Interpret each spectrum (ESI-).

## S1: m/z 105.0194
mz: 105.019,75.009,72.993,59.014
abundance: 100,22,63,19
ion: C3H5O4- precursor,C2H3O3- loss of CH2O,C2HO3- loss of CH4O,C2H3O2- loss of CH2O2
Call: The ion is C3H5O4-. Estimated probability 1.00. Energy setting: 27.5.

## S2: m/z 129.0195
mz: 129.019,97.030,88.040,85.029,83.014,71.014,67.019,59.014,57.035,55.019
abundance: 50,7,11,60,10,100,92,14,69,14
ion: C5H5O4- precursor,-,-,C4H5O2- loss of CO2,C4H3O2- loss of CH2O2,C3H3O2- loss of C2H2O2,C4H3O- loss of CH2O3,C2H3O2- loss of C3H2O2,C3H5O- loss of C2O3,C3H3O- loss of C2H2O3
Call: The ion is C5H5O4-. Estimated probability 1.00. Energy setting: 27.5.

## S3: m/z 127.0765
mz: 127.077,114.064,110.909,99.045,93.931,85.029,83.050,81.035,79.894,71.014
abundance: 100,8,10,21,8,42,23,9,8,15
ion: C7H11O2- precursor,-,-,C5H7O2- loss of C2H4,-,C4H5O2- loss of C3H6,C5H7O- loss of C2H4O,C5H5O- loss of C2H6O,-,C3H3O2- loss of C4H8
Call: C7H11O2-; most likely C7H12O2 as [M-H]-. No structure assigned. Estimated probability 0.90. Energy setting: 27.5.
Candidates for C7H12O2 [M-H]-, with the chance of each: Cyclohexanecarboxylic acid, O=C(O)C1CCCCC1 (16%); 2,3-dimethylcyclobutane-1-carboxylic acid, CC1CC(C(=O)O)C1C (4%); not listed (80%)

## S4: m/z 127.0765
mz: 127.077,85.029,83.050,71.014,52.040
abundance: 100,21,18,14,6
ion: C7H11O2- precursor,C4H5O2- loss of C3H6,C5H7O- loss of C2H4O,C3H3O2- loss of C4H8,-
Call: C7H11O2-; most likely C7H12O2 as [M-H]-. No structure assigned. Estimated probability 0.91. Energy setting: 27.5.
Candidates for C7H12O2 [M-H]-, with the chance of each: 2,2-dimethylcyclobutane-1-carboxylic acid, CC1(C)CCC1C(=O)O (37%); 2-heptenoic acid, CCCCC=CC(=O)O (12%); 1,2-dimethylcyclobutane-1-carboxylic acid, CC1CCC1(C)C(=O)O (11%); not listed (40%)

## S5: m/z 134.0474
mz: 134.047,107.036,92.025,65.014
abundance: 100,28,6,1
ion: C5H4N5- precursor,C4H3N4- loss of HCN,C4H2N3- loss of CH2N2,-
Call: Best structure, with high confidence: Adenine, Nc1nc[nH]c2ncnc1-2 (C5H5N5, [M-H]-). Estimated probability 0.95. Energy setting: 27.5.
Candidates for C5H5N5 [M-H]-, with the chance of each: Adenine, Nc1nc[nH]c2ncnc1-2 (95%); not listed (5%)

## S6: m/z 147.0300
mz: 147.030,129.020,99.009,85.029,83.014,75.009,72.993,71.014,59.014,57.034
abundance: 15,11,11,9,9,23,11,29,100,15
ion: C5H7O5- precursor,C5H5O4- loss of H2O,C4H3O3- loss of CH4O2,C4H5O2- loss of CH2O3,C4H3O2- loss of CH2O2 + H2O,C2H3O3- loss of C3H4O2,C2HO3- loss of C3H6O2,C3H3O2- loss of C2H4O3,C2H3O2- loss of C3H4O3,C3H5O- loss of C2H2O4
Call: The ion is C5H7O5-. Estimated probability 1.00. Energy setting: 27.5.

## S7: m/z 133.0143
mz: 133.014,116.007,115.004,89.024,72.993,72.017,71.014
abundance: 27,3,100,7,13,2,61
ion: C4H5O5- precursor,-,C4H3O4- loss of H2O,C3H5O3- loss of CO2,C2HO3- loss of C2H4O2,-,C3H3O2- loss of CH2O3
Call: Level 2: Malic acid | C4H6O5 | [M-H]- | O=C(O)CC(O)C(=O)O. Class: Organic acids and derivatives > Hydroxy acids and derivatives. Energy setting: 27.5.

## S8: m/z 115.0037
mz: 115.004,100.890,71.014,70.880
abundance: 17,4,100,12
ion: C4H3O4- precursor,-,C3H3O2- loss of CO2,-
Call: C4H3O4-; most likely C4H4O4 as [M-H]-. No structure assigned. Estimated probability 0.99. Energy setting: 27.5.
Candidates for C4H4O4 [M-H]-, with the chance of each: Fumaric acid, O=C(O)C=CC(=O)O (48%); 2-methyl-3-oxooxirane-2-carboxylic acid, CC1(C(=O)O)OC1=O (6%); 3-hydroxy-4-oxobut-2-enoic acid, O=CC(O)=CC(=O)O (5%); not listed (41%)

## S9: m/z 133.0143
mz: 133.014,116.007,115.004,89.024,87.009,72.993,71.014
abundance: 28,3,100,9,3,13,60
ion: C4H5O5- precursor,-,C4H3O4- loss of H2O,C3H5O3- loss of CO2,C3H3O3- loss of CH2O2,C2HO3- loss of C2H4O2,C3H3O2- loss of CH2O3
Call: [M-H]- of Malic acid (C4H6O5); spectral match. O=C(O)CC(O)C(=O)O. (Organic acids and derivatives / Hydroxy acids and derivatives). Energy setting: 27.5.

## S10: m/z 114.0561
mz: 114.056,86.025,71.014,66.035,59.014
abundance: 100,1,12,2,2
ion: C5H8NO2- precursor,C3H4NO2- loss of C2H4,C3H3O2- loss of C2H5N,C4H4N- loss of CH4O2,C2H3O2- loss of C3H5N
Call: C5H8NO2-; most likely C5H9NO2 as [M-H]-. No structure assigned. Estimated probability 0.98. Energy setting: 27.5.
Candidates for C5H9NO2 [M-H]-, with the chance of each: 3-aminocyclobutane-1-carboxylic acid, NC1CC(C(=O)O)C1 (15%); 4-methylazetidine-2-carboxylic acid, CC1CC(C(=O)O)N1 (5%); 1-methylazetidine-2-carboxylic acid, CN1CCC1C(=O)O (4%); 2-aminocyclobutane-1-carboxylic acid, NC1CCC1C(=O)O (4%); not listed (72%)

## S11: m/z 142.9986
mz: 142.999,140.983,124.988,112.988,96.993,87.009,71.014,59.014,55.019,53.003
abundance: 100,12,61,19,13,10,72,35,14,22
ion: C5H3O5- precursor,-,-,C4HO4- loss of CH2O,C4HO3- loss of CH2O2,C3H3O3- loss of C2O2,C3H3O2- loss of C2O3,C2H3O2- loss of C3O3,C3H3O- loss of C2O4,C3HO- loss of C2H2O4
Call: The ion is C5H3O5-. Estimated probability 0.99. Energy setting: 27.5.

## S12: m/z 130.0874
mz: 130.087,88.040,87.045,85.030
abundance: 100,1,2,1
ion: C6H12NO2- precursor,C3H6NO2- loss of C3H6,C4H7O2- loss of C2H5N,C4H5O2- loss of C2H7N
Call: C6H12NO2-; most likely C6H13NO2 as [M-H]-. No structure assigned. Likely class: Carboxylic acids and derivatives. Estimated probability 0.96. Energy setting: 27.5.

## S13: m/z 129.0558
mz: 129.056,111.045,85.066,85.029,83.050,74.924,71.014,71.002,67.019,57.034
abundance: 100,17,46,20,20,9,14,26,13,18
ion: C6H9O3- precursor,C6H7O2- loss of H2O,C5H9O- loss of CO2,C4H5O2- loss of C2H4O,C5H7O- loss of CH2O2,-,C3H3O2- loss of C3H6O,-,C4H3O- loss of C2H6O2,C3H5O- loss of C3H4O2
Call: The ion is C6H9O3-. Estimated probability 1.00. Energy setting: 27.5.

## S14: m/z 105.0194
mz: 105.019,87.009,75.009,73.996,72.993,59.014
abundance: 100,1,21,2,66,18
ion: C3H5O4- precursor,-,C2H3O3- loss of CH2O,-,C2HO3- loss of CH4O,C2H3O2- loss of CH2O2
Call: The ion is C3H5O4-. Estimated probability 1.00. Energy setting: 27.5.

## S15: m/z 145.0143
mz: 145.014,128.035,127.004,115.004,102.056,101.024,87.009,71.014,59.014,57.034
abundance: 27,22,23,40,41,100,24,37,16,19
ion: C5H5O5- precursor,-,C5H3O4- loss of H2O,C4H3O4- loss of CH2O,-,C4H5O3- loss of CO2,C3H3O3- loss of C2H2O2,C3H3O2- loss of C2H2O3,C2H3O2- loss of C3H2O3,C3H5O- loss of C2O4
Call: The ion is C5H5O5-. Estimated probability 1.00. Energy setting: 27.5.

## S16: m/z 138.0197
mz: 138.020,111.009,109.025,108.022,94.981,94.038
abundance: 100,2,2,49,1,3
ion: C6H4NO3- precursor,C5H3O3- loss of HCN,-,-,-,-
Call: Formula only (level 4): C6H5NO3, [M-H]-. Energy setting: 27.5.

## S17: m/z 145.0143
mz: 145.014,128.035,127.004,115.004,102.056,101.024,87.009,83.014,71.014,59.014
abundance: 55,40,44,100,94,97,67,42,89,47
ion: C5H5O5- precursor,-,C5H3O4- loss of H2O,C4H3O4- loss of CH2O,-,C4H5O3- loss of CO2,C3H3O3- loss of C2H2O2,C4H3O2- loss of CH2O3,C3H3O2- loss of C2H2O3,C2H3O2- loss of C3H2O3
Call: The ion is C5H5O5-. Estimated probability 1.00. Energy setting: 27.5.

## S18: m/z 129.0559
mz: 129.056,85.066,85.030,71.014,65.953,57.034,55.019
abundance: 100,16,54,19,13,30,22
ion: C6H9O3- precursor,C5H9O- loss of CO2,C4H5O2- loss of C2H4O,C3H3O2- loss of C3H6O,-,C3H5O- loss of C3H4O2,C3H3O- loss of C3H6O2
Call: The ion is C6H9O3-. Estimated probability 1.00. Energy setting: 27.5.

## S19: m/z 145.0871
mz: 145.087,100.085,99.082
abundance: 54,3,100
ion: C7H13O3- precursor,-,C6H11O- loss of CH2O2
Call: The ion is C7H13O3-. Estimated probability 1.00. Energy setting: 27.5.

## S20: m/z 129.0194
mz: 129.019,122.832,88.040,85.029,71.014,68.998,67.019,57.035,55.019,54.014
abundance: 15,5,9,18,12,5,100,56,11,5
ion: C5H5O4- precursor,-,-,C4H5O2- loss of CO2,C3H3O2- loss of C2H2O2,C3HO2- loss of C2H4O2,C4H3O- loss of CH2O3,C3H5O- loss of C2O3,C3H3O- loss of C2H2O3,-
Call: The ion is C5H5O4-. Estimated probability 1.00. Energy setting: 27.5.

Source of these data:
Species named by the depositors: Broussonetia papyrifera
MS platform: Q Exactive
Dataset: Reference metabolome of Broussonetia papyrifera, several tissues, redundant spectra removed
